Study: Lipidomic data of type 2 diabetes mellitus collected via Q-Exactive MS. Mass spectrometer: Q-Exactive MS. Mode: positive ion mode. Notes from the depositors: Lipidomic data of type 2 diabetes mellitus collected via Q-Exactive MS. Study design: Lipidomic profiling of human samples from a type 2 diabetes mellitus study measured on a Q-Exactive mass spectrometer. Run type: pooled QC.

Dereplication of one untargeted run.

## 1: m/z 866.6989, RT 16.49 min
[86.097:17% "C5H12N+", 125.000:10% "C2H6O4P+", 184.073:100% "C5H15NO4P+", 866.698:11% "C51H97NO7P+ precursor"]
Assignment: Formula only (level 4): ion C51H97NO7P+; adduct uncertain.

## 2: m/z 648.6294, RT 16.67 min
[67.055:3%, 81.071:4% "C6H9+", 82.066:12% "C5H8N+", 93.070:3%, 95.086:4%, 250.253:8% "C17H32N+", 262.253:100%, 263.257:6%, 264.268:32%, 280.263:11%, 282.279:4%, 612.608:6% "C42H78NO+ loss of 2 H2O", 630.619:33%, 631.621:5%]
Assignment: Cer 42:2;O2, C42H81NO3, [M+H]+; ceramide by its class-specific fragments. Sum composition; the individual chains are not resolved.

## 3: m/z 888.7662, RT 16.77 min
[67.055:83% "C5H7+", 69.071:39% "C5H9+", 79.055:37% "C6H7+", 81.071:98% "C6H9+", 83.086:40% "C6H11+", 93.070:42% "C7H9+", 95.086:100% "C7H11+", 109.101:41% "C8H13+", 261.221:37%, 573.488:39%, 575.502:36%, 597.488:41%, 599.506:37% "C39H67O4+", 853.729:70% "C55H97O6+ loss of H2O + NH3"]
Assignment: Ion formula C55H102NO7+; adduct and structure open. (p = 0.97)

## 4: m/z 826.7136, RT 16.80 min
[67.055:4%, 81.071:4%, 82.066:8% "C5H8N+", 95.086:5% "C7H11+", 184.073:14%, 252.269:9% "C17H34N+", 264.268:100%, 265.271:6%, 278.285:13% "C19H36N+", 282.279:11%, 292.300:5%, 628.643:6% "C43H82NO+", 646.648:17%, 808.701:15%]
Assignment: Level 3: HexCer 18:1;O2/25:0 | C49H95NO8 | [M+H]+. Double-bond positions are not determined.

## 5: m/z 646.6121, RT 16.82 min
[69.071:1% "C5H9+", 81.071:3% "C6H9+", 82.066:4% "C5H8N+", 92.018:1%, 92.024:3%, 252.268:1%, 262.253:2% "C18H32N+", 264.268:13%, 265.272:10%, 266.282:1%, 278.285:1% "C19H36N+", 279.289:2%, 282.315:1%, 646.611:100% "C42H80NO3+ precursor"]
Assignment: Lipid: Cer 18:1;O2/24:2 (C42H79NO3, [M+H]+).

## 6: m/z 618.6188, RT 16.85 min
[67.055:3%, 81.071:3%, 82.066:8% "C5H8N+", 93.070:2%, 95.086:3%, 250.253:8%, 252.268:9%, 264.268:100%, 265.272:6%, 282.279:11%, 600.608:5%, 618.618:25% "C41H80NO2+ precursor"]
Assignment: Level 3: Cer 18:1;O2/23:0 | C41H81NO3 | [M+H-H2O]+. Double-bond positions are not determined.

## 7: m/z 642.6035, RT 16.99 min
[57.071:14% "C4H9+", 67.055:5% "C5H7+", 71.086:17% "C5H11+", 73.029:5% "C3H5O2+", 81.071:8% "C6H9+", 83.086:8% "C6H11+", 85.102:10% "C6H13+", 95.086:10% "C7H11+", 97.102:6% "C7H13+", 116.968:83%, 195.036:100%, 196.040:14%, 341.305:41%, 607.566:30%]
Assignment: Level 3: DG 18:0_18:0 | C39H76O5 | [M+NH4]+. The spectrum gives chain length, not branching or attachment site.

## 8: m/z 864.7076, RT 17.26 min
[67.055:79% "C5H7+", 69.071:39% "C5H9+", 79.055:33% "C6H7+", 81.070:100% "C6H9+", 91.055:35% "C7H7+", 93.070:31% "C7H9+", 95.086:80% "C7H11+", 105.070:33% "C8H9+", 109.102:49% "C8H13+", 119.086:32% "C9H11+", 121.101:33% "C9H13+", 133.101:33% "C10H13+", 543.441:49% "C35H59O4+", 591.494:28%]
Assignment: [M+NH4]+ of TG 52:8, C55H90O6 (rule-based lipid annotation). Only the total of carbons and double bonds is known.

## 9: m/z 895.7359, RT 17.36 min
[67.055:28% "C5H7+", 69.071:14% "C5H9+", 79.055:13% "C6H7+", 81.071:31% "C6H9+", 83.086:11% "C6H11+", 93.070:18% "C7H9+", 95.086:25% "C7H11+", 109.102:14% "C8H13+", 319.224:27%, 597.479:12%, 598.488:11%, 599.495:15%, 639.498:21% "C39H68NaO5+", 895.735:100% "C55H100NaO7+ precursor"]
Assignment: Best ion formula, uncertain: C55H100NaO7+.

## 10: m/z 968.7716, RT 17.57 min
[67.055:86% "C5H7+", 79.055:58% "C6H7+", 81.071:83% "C6H9+", 91.055:100% "C7H7+", 93.070:63% "C7H9+", 95.086:72% "C7H11+", 105.070:65% "C8H9+", 116.968:55%, 119.086:53% "C9H11+", 184.073:66% "C9H12O4+•", 195.036:65%, 337.273:45%, 623.504:94% "C41H67O4+", 647.503:89%]
Assignment: Formula only (level 4): ion C63H102NO6+; adduct uncertain.

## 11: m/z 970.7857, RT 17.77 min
[79.055:53% "C6H7+", 81.070:64% "C6H9+", 91.055:67% "C7H7+", 93.070:52% "C7H9+", 95.086:60% "C7H11+", 105.070:45% "C8H9+", 116.968:76%, 119.085:32% "C9H11+", 121.101:27% "C9H13+", 131.086:29% "C10H11+", 184.073:34% "C9H12O4+•", 195.036:100%, 625.518:50%, 649.524:33%]
Assignment: Level 4: C63H104NO6+.

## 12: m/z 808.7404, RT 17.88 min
[59.061:45%, 60.082:100%, 67.055:4% "C5H7+", 69.071:4% "C5H9+", 81.070:8% "C6H9+", 83.086:4%, 92.019:6%, 92.026:2%, 95.086:9% "C7H11+", 97.101:4%, 109.101:5% "C8H13+", 184.073:14% "C9H12O4+•", 195.037:2%]
Assignment: Ion formula C50H98NO6+; adduct and structure open. Likely class: Glycerolipids. (p = 0.92)

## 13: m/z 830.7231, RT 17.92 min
[67.055:66% "C5H7+", 69.071:58% "C5H9+", 79.055:27% "C6H7+", 81.071:100% "C6H9+", 83.086:38% "C6H11+", 93.070:33% "C7H9+", 95.086:99% "C7H11+", 97.102:38% "C7H13+", 109.102:48% "C8H13+", 121.101:35% "C9H13+", 184.073:45%, 533.457:32% "C34H61O4+", 575.503:69%, 601.519:39%]
Assignment: [M+NH4]+ of TG 49:4, C52H92O6 (rule-based lipid annotation).

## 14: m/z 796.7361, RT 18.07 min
[59.061:43%, 60.082:100%, 67.055:19% "C5H7+", 69.071:24% "C5H9+", 71.086:20% "C5H11+", 81.070:35% "C6H9+", 83.086:22% "C6H11+", 95.086:44% "C7H11+", 97.102:17% "C7H13+", 109.102:21% "C8H13+", 184.073:25% "C9H12O4+•", 523.473:20% "C33H63O4+", 524.474:19%, 536.475:18%]
Assignment: Ion formula C49H98NO6+; adduct and structure open. Likely class: Glycerolipids. (p = 0.99)

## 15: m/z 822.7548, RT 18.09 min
[59.061:48%, 60.082:100%, 67.055:11% "C5H7+", 69.071:9% "C5H9+", 71.086:7% "C5H11+", 81.071:19% "C6H9+", 83.086:10% "C6H11+", 95.086:19% "C7H11+", 97.102:6% "C7H13+", 109.102:8% "C8H13+", 123.117:6% "C9H15+", 524.473:7%, 549.483:6%, 576.508:8%]
Assignment: Ion formula C51H100NO6+; adduct and structure open. Likely class: Glycerolipids. (p = 0.98)

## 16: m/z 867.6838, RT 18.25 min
[67.055:3% "C5H7+", 69.071:4% "C5H9+", 71.086:5% "C5H11+", 81.070:10% "C6H9+", 83.086:8% "C6H11+", 85.102:4% "C6H13+", 92.020:3%, 95.086:14% "C7H11+", 109.102:2% "C8H13+", 578.520:8% "C39H71K+•", 579.523:10%, 580.546:3%, 826.402:2%, 867.683:100% "C53H96KO6+ precursor"]
Assignment: Best ion formula, uncertain: C53H96KO6+.

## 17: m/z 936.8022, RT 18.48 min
[67.055:78% "C5H7+", 69.071:41% "C5H9+", 71.086:40% "C5H11+", 79.055:45% "C6H7+", 81.070:100% "C6H9+", 83.086:41% "C6H11+", 91.055:45% "C7H7+", 93.070:38% "C7H9+", 95.086:81% "C7H11+", 109.101:56% "C8H13+", 121.101:36% "C9H13+", 264.269:43% "C18H34N+", 589.517:53%, 591.535:89%]
Assignment: Ion formula C60H106NO6+; adduct and structure open. Likely class: Glycerolipids. (p = 0.91)

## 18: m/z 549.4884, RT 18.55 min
[55.055:7% "C4H7+", 57.071:19% "C4H9+", 67.055:16% "C5H7+", 69.071:21% "C5H9+", 71.086:20% "C5H11+", 81.070:25% "C6H9+", 83.086:15% "C6H11+", 85.102:11% "C6H13+", 95.086:29% "C7H11+", 97.102:10% "C7H13+", 109.101:13% "C8H13+", 121.101:9% "C9H13+", 135.117:7% "C10H15+", 549.488:100% "C35H65O4+ precursor"]
Assignment: Ion formula C35H65O4+; adduct and structure open. Likely class: Glycerolipids. (p = 1.00)

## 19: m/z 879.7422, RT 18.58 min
[67.055:13% "C5H7+", 69.071:8% "C5H9+", 71.086:5% "C5H11+", 81.071:14% "C6H9+", 83.086:8% "C6H11+", 95.086:16% "C7H11+", 97.102:5% "C7H13+", 109.102:8% "C8H13+", 121.101:5% "C9H13+", 577.516:7%, 578.516:5%, 579.522:5%, 604.532:5%, 879.741:100% "C55H100NaO6+ precursor"]
Assignment: Ion C55H100NaO6+, likely [M+Na]+ of C55H100O6; structure open. Likely class: Glycerolipids. (p = 0.92)

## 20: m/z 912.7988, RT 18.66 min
[67.055:56% "C5H7+", 69.071:36% "C5H9+", 79.055:34% "C6H7+", 81.071:67% "C6H9+", 83.086:33% "C6H11+", 91.055:44% "C7H7+", 93.070:30% "C7H9+", 95.086:80% "C7H11+", 109.102:36% "C8H13+", 119.086:29% "C9H11+", 121.101:30% "C9H13+", 264.268:68%, 591.535:100%, 632.633:39%]
Assignment: [M+NH4]+ of TG 55:5, C58H102O6 (rule-based lipid annotation). Sum composition; the individual chains are not resolved.

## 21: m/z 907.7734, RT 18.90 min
[67.055:9% "C5H7+", 69.071:9% "C5H9+", 81.071:11% "C6H9+", 83.086:9% "C6H11+", 95.086:13% "C7H11+", 97.102:6% "C7H13+", 100.113:9%, 109.102:6% "C8H13+", 121.101:5% "C9H13+", 603.534:8% "C37H72NaO4+", 605.543:7%, 606.544:6%, 625.516:8%, 907.772:100% "C57H104NaO6+ precursor"]
Assignment: Ion C57H104NaO6+, likely [M+Na]+ of C57H104O6; structure open. Likely class: Glycerolipids. (p = 0.97)

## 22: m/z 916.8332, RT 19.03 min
[67.055:40% "C5H7+", 69.071:35% "C5H9+", 81.071:63% "C6H9+", 83.086:37% "C6H11+", 95.086:63% "C7H11+", 97.102:27% "C7H13+", 109.102:34% "C8H13+", 121.101:26% "C9H13+", 264.268:54%, 265.274:28%, 601.519:26%, 603.534:45%, 617.550:100%, 619.565:36%]
Assignment: triacylglycerol; TG 55:3; C58H106O6; [M+NH4]+.

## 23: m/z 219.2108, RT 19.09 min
[69.071:18% "C5H9+", 79.055:24% "C6H7+", 81.071:17% "C6H9+", 83.086:7% "C6H11+", 93.070:31% "C7H9+", 95.086:21% "C7H11+", 107.086:100% "C8H11+", 109.102:15% "C8H13+", 121.101:50% "C9H13+ loss of C7H14", 123.117:8% "C9H15+ loss of C7H12", 135.117:29% "C10H15+ loss of C6H12", 149.132:18% "C11H17+ loss of C5H10", 163.148:20% "C12H19+ loss of C4H8", 219.211:51% "C16H27+ precursor"]
Assignment: Ion formula C16H27+; adduct and structure open. (p = 1.00)

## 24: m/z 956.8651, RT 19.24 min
[67.055:50% "C5H7+", 69.071:23% "C5H9+", 71.086:18% "C5H11+", 79.055:18% "C6H7+", 81.071:67% "C6H9+", 83.086:18% "C6H11+", 93.070:22% "C7H9+", 95.086:61% "C7H11+", 109.102:29% "C8H13+", 599.503:70%, 657.583:17% "C43H77O4+", 659.597:100%, 660.599:17%, 939.836:16%]
Assignment: Level 3: TG 58:4 | C61H110O6 | [M+NH4]+. Only the total of carbons and double bonds is known.

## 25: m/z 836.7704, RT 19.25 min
[67.055:49% "C5H7+", 69.071:56% "C5H9+", 71.086:77% "C5H11+", 81.071:72% "C6H9+", 83.086:75% "C6H11+", 85.102:47% "C6H13+", 95.086:100% "C7H11+", 97.102:40% "C7H13+", 109.102:46% "C8H13+", 537.488:60%, 549.486:32%, 563.503:95%, 565.520:57% "C36H69O4+", 577.521:60% "C37H69O4+"]
Assignment: Ion formula C52H102NO6+; adduct and structure open. Likely class: Glycerolipids. (p = 1.00)

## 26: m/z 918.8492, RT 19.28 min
[67.055:44% "C5H7+", 69.071:45% "C5H9+", 71.086:32% "C5H11+", 81.071:59% "C6H9+", 83.086:44% "C6H11+", 95.086:73% "C7H11+", 97.102:31% "C7H13+", 109.102:37% "C8H13+", 121.101:25% "C9H13+", 264.268:35%, 603.536:42% "C39H71O4+", 617.552:21% "C40H73O4+", 619.567:100% "C40H75O4+", 631.564:23%]
Assignment: triacylglycerol; TG 55:2; C58H108O6; [M+NH4]+.

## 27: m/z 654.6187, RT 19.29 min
[81.071:20% "C6H9+", 95.086:21% "C7H11+", 109.102:19% "C8H13+", 116.968:21%, 135.117:18% "C10H15+", 147.117:34% "C11H15+", 149.133:14% "C11H17+", 161.133:23% "C12H17+", 195.036:36%, 337.024:15%, 369.351:100%, 525.179:15%, 581.234:29%, 637.308:35%]
Assignment: CE 17:1, C44H76O2, [M+NH4]+; cholesteryl ester by its class-specific fragments.

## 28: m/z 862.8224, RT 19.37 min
[67.055:21% "C5H7+", 69.071:71% "C5H9+", 71.086:54% "C5H11+", 81.071:28% "C6H9+", 83.086:56% "C6H11+", 85.102:34% "C6H13+", 95.086:28% "C7H11+", 97.102:57% "C7H13+", 109.101:17% "C8H13+", 111.117:22% "C8H15+", 563.542:100% "C37H71O3+", 565.557:12% "C37H73O3+", 577.519:28%, 589.556:90% "C39H73O3+"]
Assignment: Ion C55H108NO5+, likely [M+NH4]+ of C55H104O5; structure open. Likely class: Glycerolipids. (p = 0.99)

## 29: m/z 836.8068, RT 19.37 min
[67.055:17% "C5H7+", 69.071:41% "C5H9+", 71.086:89% "C5H11+", 81.071:25% "C6H9+", 83.086:36% "C6H11+", 85.102:57% "C6H13+", 95.086:33% "C7H11+", 97.102:26% "C7H13+", 109.102:19% "C8H13+", 537.529:53%, 551.505:15% "C35H67O4+", 563.543:100% "C37H71O3+", 564.549:14%, 577.519:24%]
Assignment: Ion C53H106NO5+, likely [M+NH4]+ of C53H102O5; structure open. Likely class: Glycerolipids. (p = 0.99)

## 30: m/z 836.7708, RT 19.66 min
[60.082:49%, 67.055:44% "C5H7+", 69.071:53% "C5H9+", 71.086:58% "C5H11+", 81.071:69% "C6H9+", 83.086:59% "C6H11+", 92.021:40%, 95.086:100% "C7H11+", 109.102:37% "C8H13+", 537.487:60%, 551.503:39%, 563.502:75%, 565.521:53% "C36H69O4+", 577.518:37%]
Assignment: Ion formula C52H102NO6+; adduct and structure open. Likely class: Glycerolipids. (p = 1.00)

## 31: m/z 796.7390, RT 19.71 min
[57.071:47% "C4H9+", 67.055:16% "C5H7+", 69.071:18% "C5H9+", 71.086:48% "C5H11+", 81.071:34% "C6H9+", 83.086:21% "C6H11+", 85.102:28% "C6H13+", 95.086:48% "C7H11+", 97.102:19% "C7H13+", 109.102:28% "C8H13+", 523.473:100% "C33H63O4+", 524.475:19%, 537.489:38% "C34H65O4+", 551.503:34%]
Assignment: Ion formula C49H98NO6+; adduct and structure open. Likely class: Glycerolipids. (p = 1.00)

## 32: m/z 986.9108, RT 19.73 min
[69.071:45% "C5H9+", 71.086:26% "C5H11+", 81.071:82% "C6H9+", 83.086:56% "C6H11+", 95.086:80% "C7H11+", 97.102:45% "C7H13+", 109.102:49% "C8H13+", 121.102:30% "C9H13+", 195.036:33%, 601.520:70% "C39H69O4+", 603.531:28%, 687.627:100%, 689.643:86%, 715.663:40% "C47H87O4+"]
Assignment: Lipid: TG 60:3 (C63H116O6, [M+NH4]+).

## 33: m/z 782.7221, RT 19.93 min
[57.071:27% "C4H9+", 60.081:15% "C3H10N+", 67.055:16% "C5H7+", 71.086:35% "C5H11+", 81.071:25% "C6H9+", 83.086:20% "C6H11+", 85.102:23% "C6H13+", 86.097:16% "C5H12N+", 95.086:48% "C7H11+", 109.101:25% "C8H13+", 184.073:100% "C9H12O4+•", 509.457:52% "C32H61O4+", 523.471:46%, 537.487:39%]
Assignment: Precursor ion composition C48H96NO6+; no structure assigned.
